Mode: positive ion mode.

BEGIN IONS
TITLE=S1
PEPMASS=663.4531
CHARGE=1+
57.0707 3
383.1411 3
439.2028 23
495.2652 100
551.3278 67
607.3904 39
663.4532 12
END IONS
C42H63O4P, seen as [M+H]+. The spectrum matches Tris(2,4-di-tert-butylphenyl)phosphate, CC(C)(C)c1ccc(OP(=O)(Oc2ccc(C(C)(C)C)cc2C(C)(C)C)Oc2ccc(C(C)(C)C)cc2C(C)(C)C)c(C(C)(C)C)c1 (MSI level 2). Belongs to Organic acids and derivatives / Organic phosphoric acids and derivatives. RT = 473 s.
Peak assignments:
- m/z 663.4532 precursor
- m/z 607.3904 C38H56O4P+ (loss of C4H8)
- m/z 551.3278 C34H48O4P+
- m/z 495.2652 C30H40O4P+
- m/z 439.2028 C26H32O4P+
- m/z 383.1411 C22H24O4P+

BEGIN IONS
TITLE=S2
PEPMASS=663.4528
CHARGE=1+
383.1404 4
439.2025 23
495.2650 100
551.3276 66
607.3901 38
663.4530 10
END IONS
Level 2: Tris(2,4-di-tert-butylphenyl)phosphate | C42H63O4P | [M+H]+ | CC(C)(C)c1ccc(OP(=O)(Oc2ccc(C(C)(C)C)cc2C(C)(C)C)Oc2ccc(C(C)(C)C)cc2C(C)(C)C)c(C(C)(C)C)c1. RT = 476 s.
Peak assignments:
- m/z 663.4530 precursor
- m/z 607.3901 C38H56O4P+ (loss of C4H8)
- m/z 551.3276 C34H48O4P+
- m/z 495.2650 C30H40O4P+
- m/z 439.2025 C26H32O4P+
- m/z 383.1404 C22H24O4P+

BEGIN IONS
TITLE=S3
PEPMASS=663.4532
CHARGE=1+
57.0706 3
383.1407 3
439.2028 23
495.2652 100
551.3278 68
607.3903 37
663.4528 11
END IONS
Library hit: Tris(2,4-di-tert-butylphenyl)phosphate; C42H63O4P; [M+H]+; CC(C)(C)c1ccc(OP(=O)(Oc2ccc(C(C)(C)C)cc2C(C)(C)C)Oc2ccc(C(C)(C)C)cc2C(C)(C)C)c(C(C)(C)C)c1. Compound class: Organic acids and derivatives / Organic phosphoric acids and derivatives. RT = 472 s.
Peak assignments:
- m/z 663.4528 precursor
- m/z 607.3903 C38H56O4P+ (loss of C4H8)
- m/z 551.3278 C34H48O4P+
- m/z 495.2652 C30H40O4P+
- m/z 439.2028 C26H32O4P+
- m/z 383.1407 C22H24O4P+

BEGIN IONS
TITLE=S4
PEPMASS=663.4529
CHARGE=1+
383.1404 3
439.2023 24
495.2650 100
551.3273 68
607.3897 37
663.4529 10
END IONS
Level 2: Tris(2,4-di-tert-butylphenyl)phosphate | C42H63O4P | [M+H]+ | CC(C)(C)c1ccc(OP(=O)(Oc2ccc(C(C)(C)C)cc2C(C)(C)C)Oc2ccc(C(C)(C)C)cc2C(C)(C)C)c(C(C)(C)C)c1. (Organic acids and derivatives > Organic phosphoric acids and derivatives). RT = 474 s.
Peak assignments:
- m/z 663.4529 precursor
- m/z 607.3897 C38H56O4P+ (loss of C4H8)
- m/z 551.3273 C34H48O4P+
- m/z 495.2650 C30H40O4P+
- m/z 439.2023 C26H32O4P+
- m/z 383.1404 C22H24O4P+

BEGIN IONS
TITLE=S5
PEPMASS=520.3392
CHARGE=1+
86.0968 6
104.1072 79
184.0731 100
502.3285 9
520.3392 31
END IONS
Lipid: LPC 18:2 (C26H50NO7P, [M+H]+). RT = 475 s.
Peak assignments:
- m/z 520.3392 precursor
- m/z 502.3285 C26H49NO6P+ (loss of H2O)
- m/z 184.0731 C5H15NO4P+
- m/z 104.1072 C5H14NO+
- m/z 86.0968 C5H12N+

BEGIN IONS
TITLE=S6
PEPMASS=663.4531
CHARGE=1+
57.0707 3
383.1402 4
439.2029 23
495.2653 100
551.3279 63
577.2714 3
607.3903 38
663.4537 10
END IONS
[M+H]+, C42H63O4P, CC(C)(C)c1cc(C(C)(C)C)ccc1OP(=O)(Oc1ccc(C(C)(C)C)cc1C(C)(C)C)Oc1ccc(C(C)(C)C)cc1C(C)(C)C, Tris(2,4-di-tert-butylphenyl)phosphate [level 2]. RT = 467 s.
Peak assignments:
- m/z 663.4537 precursor
- m/z 607.3903 C38H56O4P+ (loss of C4H8)
- m/z 551.3279 C34H48O4P+
- m/z 495.2653 C30H40O4P+
- m/z 439.2029 C26H32O4P+
- m/z 383.1402 C22H24O4P+

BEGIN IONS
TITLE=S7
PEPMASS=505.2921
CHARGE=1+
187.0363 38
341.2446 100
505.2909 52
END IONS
Ion C30H42NaO5+, likely [M+Na]+ of C30H42O5; structure open. RT = 471 s.
Peak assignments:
- m/z 505.2909 precursor
- m/z 341.2446 C21H34NaO2+
- m/z 187.0363 C9H8NaO3+

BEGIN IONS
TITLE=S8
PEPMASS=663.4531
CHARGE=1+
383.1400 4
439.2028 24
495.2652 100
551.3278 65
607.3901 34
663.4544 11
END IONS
[M+H]+ of Tris(2,4-di-tert-butylphenyl)phosphate (C42H63O4P); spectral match. CC(C)(C)c1ccc(OP(=O)(Oc2ccc(C(C)(C)C)cc2C(C)(C)C)Oc2ccc(C(C)(C)C)cc2C(C)(C)C)c(C(C)(C)C)c1. RT = 471 s.
Peak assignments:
- m/z 663.4544 precursor
- m/z 607.3901 C38H56O4P+ (loss of C4H8)
- m/z 551.3278 C34H48O4P+
- m/z 495.2652 C30H40O4P+
- m/z 439.2028 C26H32O4P+
- m/z 383.1400 C22H24O4P+

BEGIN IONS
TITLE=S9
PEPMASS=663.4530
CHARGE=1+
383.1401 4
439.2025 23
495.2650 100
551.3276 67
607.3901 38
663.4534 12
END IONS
[M+H]+, C42H63O4P, CC(C)(C)c1ccc(OP(=O)(Oc2ccc(C(C)(C)C)cc2C(C)(C)C)Oc2ccc(C(C)(C)C)cc2C(C)(C)C)c(C(C)(C)C)c1, Tris(2,4-di-tert-butylphenyl)phosphate [level 2]. Compound class: Organic phosphoric acids and derivatives. RT = 479 s.
Peak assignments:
- m/z 663.4534 precursor
- m/z 607.3901 C38H56O4P+ (loss of C4H8)
- m/z 551.3276 C34H48O4P+
- m/z 495.2650 C30H40O4P+
- m/z 439.2025 C26H32O4P+
- m/z 383.1401 C22H24O4P+

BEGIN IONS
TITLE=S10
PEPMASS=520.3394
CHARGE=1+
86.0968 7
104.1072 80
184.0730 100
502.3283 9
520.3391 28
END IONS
[M+H]+ of LPC 18:2, C26H50NO7P (rule-based lipid annotation). RT = 474 s.
Peak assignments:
- m/z 520.3391 precursor
- m/z 502.3283 C26H49NO6P+ (loss of H2O)
- m/z 184.0730 C5H15NO4P+
- m/z 104.1072 C5H14NO+
- m/z 86.0968 C5H12N+

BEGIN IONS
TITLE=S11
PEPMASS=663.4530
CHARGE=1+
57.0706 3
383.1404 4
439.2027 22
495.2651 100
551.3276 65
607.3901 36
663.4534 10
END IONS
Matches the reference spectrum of Tris(2,4-di-tert-butylphenyl)phosphate. Formula C42H63O4P, ion [M+H]+, structure CC(C)(C)c1ccc(OP(=O)(Oc2ccc(C(C)(C)C)cc2C(C)(C)C)Oc2ccc(C(C)(C)C)cc2C(C)(C)C)c(C(C)(C)C)c1. RT = 481 s.
Peak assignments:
- m/z 663.4534 precursor
- m/z 607.3901 C38H56O4P+ (loss of C4H8)
- m/z 551.3276 C34H48O4P+
- m/z 495.2651 C30H40O4P+
- m/z 439.2027 C26H32O4P+
- m/z 383.1404 C22H24O4P+

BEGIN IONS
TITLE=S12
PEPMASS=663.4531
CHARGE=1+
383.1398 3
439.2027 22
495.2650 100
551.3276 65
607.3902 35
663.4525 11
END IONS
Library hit: Tris(2,4-di-tert-butylphenyl)phosphate; C42H63O4P; [M+H]+; CC(C)(C)c1ccc(OP(=O)(Oc2ccc(C(C)(C)C)cc2C(C)(C)C)Oc2ccc(C(C)(C)C)cc2C(C)(C)C)c(C(C)(C)C)c1. Class: Organic acids and derivatives > Organic phosphoric acids and derivatives. RT = 482 s.
Peak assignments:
- m/z 663.4525 precursor
- m/z 607.3902 C38H56O4P+ (loss of C4H8)
- m/z 551.3276 C34H48O4P+
- m/z 495.2650 C30H40O4P+
- m/z 439.2027 C26H32O4P+
- m/z 383.1398 C22H24O4P+

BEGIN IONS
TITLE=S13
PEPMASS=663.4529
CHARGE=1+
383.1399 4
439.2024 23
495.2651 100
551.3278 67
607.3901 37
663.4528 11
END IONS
Tris(2,4-di-tert-butylphenyl)phosphate, C42H63O4P, [M+H]+, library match (level 2). SMILES CC(C)(C)c1ccc(OP(=O)(Oc2ccc(C(C)(C)C)cc2C(C)(C)C)Oc2ccc(C(C)(C)C)cc2C(C)(C)C)c(C(C)(C)C)c1. RT = 470 s.
Peak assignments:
- m/z 663.4528 precursor
- m/z 607.3901 C38H56O4P+ (loss of C4H8)
- m/z 551.3278 C34H48O4P+
- m/z 495.2651 C30H40O4P+
- m/z 439.2024 C26H32O4P+
- m/z 383.1399 C22H24O4P+

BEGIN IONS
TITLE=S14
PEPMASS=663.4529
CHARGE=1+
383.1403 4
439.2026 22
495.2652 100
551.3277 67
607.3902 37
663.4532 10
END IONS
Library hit: Tris(2,4-di-tert-butylphenyl)phosphate; C42H63O4P; [M+H]+; CC(C)(C)c1ccc(OP(=O)(Oc2ccc(C(C)(C)C)cc2C(C)(C)C)Oc2ccc(C(C)(C)C)cc2C(C)(C)C)c(C(C)(C)C)c1. RT = 478 s.
Peak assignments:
- m/z 663.4532 precursor
- m/z 607.3902 C38H56O4P+ (loss of C4H8)
- m/z 551.3277 C34H48O4P+
- m/z 495.2652 C30H40O4P+
- m/z 439.2026 C26H32O4P+
- m/z 383.1403 C22H24O4P+

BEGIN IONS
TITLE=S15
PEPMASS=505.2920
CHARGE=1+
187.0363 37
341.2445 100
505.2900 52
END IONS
Ion C30H42NaO5+, likely [M+Na]+ of C30H42O5; structure open. RT = 474 s.
Peak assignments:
- m/z 505.2900 precursor
- m/z 341.2445 C21H34NaO2+
- m/z 187.0363 C9H8NaO3+

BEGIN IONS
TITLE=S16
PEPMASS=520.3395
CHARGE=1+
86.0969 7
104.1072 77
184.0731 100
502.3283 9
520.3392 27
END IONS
[M+H]+ of LPC 18:2, C26H50NO7P (rule-based lipid annotation). RT = 473 s.
Peak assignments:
- m/z 520.3392 precursor
- m/z 502.3283 C26H49NO6P+ (loss of H2O)
- m/z 184.0731 C5H15NO4P+
- m/z 104.1072 C5H14NO+
- m/z 86.0969 C5H12N+

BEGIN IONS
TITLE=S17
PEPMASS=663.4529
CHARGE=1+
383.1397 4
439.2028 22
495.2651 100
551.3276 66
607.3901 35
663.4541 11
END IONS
Neutral formula C42H63O4P ([M+H]+); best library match Tris(2,4-di-tert-butylphenyl)phosphate, SMILES CC(C)(C)c1ccc(OP(=O)(Oc2ccc(C(C)(C)C)cc2C(C)(C)C)Oc2ccc(C(C)(C)C)cc2C(C)(C)C)c(C(C)(C)C)c1. RT = 477 s.
Peak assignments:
- m/z 663.4541 precursor
- m/z 607.3901 C38H56O4P+ (loss of C4H8)
- m/z 551.3276 C34H48O4P+
- m/z 495.2651 C30H40O4P+
- m/z 439.2028 C26H32O4P+
- m/z 383.1397 C22H24O4P+

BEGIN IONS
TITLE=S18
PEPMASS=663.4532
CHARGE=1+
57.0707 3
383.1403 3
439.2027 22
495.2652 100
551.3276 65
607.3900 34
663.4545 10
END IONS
Tris(2,4-di-tert-butylphenyl)phosphate, C42H63O4P, [M+H]+, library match (level 2). SMILES c1(C(C)(C)C)ccc(OP(=O)(Oc2ccc(C(C)(C)C)cc2C(C)(C)C)Oc2ccc(C(C)(C)C)cc2C(C)(C)C)c(C(C)(C)C)c1. RT = 468 s.
Peak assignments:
- m/z 663.4545 precursor
- m/z 607.3900 C38H56O4P+ (loss of C4H8)
- m/z 551.3276 C34H48O4P+
- m/z 495.2652 C30H40O4P+
- m/z 439.2027 C26H32O4P+
- m/z 383.1403 C22H24O4P+

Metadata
Source: Viburnum dentatum
Acquired on: Orbitrap Fusion
Study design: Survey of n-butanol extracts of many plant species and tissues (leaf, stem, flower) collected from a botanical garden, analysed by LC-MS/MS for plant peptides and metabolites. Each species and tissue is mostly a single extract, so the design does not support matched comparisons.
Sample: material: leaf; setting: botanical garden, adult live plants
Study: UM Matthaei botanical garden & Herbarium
Keywords: Plant peptides
